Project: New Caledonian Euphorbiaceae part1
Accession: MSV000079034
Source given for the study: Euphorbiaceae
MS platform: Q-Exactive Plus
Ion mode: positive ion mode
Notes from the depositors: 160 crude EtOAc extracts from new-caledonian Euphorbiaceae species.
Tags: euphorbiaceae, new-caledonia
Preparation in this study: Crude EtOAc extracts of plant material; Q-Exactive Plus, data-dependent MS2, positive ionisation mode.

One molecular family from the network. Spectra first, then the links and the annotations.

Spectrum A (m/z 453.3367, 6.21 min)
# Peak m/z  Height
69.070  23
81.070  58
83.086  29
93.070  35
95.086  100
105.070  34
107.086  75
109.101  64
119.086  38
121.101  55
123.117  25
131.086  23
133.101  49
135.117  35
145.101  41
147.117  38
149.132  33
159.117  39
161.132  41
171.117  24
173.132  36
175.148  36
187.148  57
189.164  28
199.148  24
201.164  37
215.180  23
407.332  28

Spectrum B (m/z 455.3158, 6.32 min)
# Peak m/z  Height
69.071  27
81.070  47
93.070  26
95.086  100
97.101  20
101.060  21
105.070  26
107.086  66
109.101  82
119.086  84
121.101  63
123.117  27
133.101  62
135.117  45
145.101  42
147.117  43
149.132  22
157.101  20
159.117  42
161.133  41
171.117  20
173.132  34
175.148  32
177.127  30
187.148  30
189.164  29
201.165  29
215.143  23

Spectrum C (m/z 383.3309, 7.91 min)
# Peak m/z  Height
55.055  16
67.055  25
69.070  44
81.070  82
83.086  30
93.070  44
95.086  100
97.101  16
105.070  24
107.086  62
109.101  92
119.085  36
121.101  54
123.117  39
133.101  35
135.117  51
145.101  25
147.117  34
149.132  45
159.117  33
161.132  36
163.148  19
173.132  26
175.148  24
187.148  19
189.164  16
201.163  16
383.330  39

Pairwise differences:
A = C +C3H2O2 (70.006)
B = A +O -CH2 (1.979)

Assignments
C: 24-oxocholesterol (LMST01010133), C27H44O2, [M+H-H2O]+, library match (level 2). SMILES CC(C)C(=O)CCC(C)C1CCC2C3CC=C4CC(O)CCC4(C)C3CCC12C
A: Neutral formula C30H46O4 ([M+H-H2O]+); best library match enoxolone, SMILES CC1(C(=O)O)CCC2(C)CCC3(C)C(=CC(=O)C4C5(C)CCC(O)C(C)(C)C5CCC43C)C2C1.
B: Propagated from A (+O -CH2): C29H43O4+.
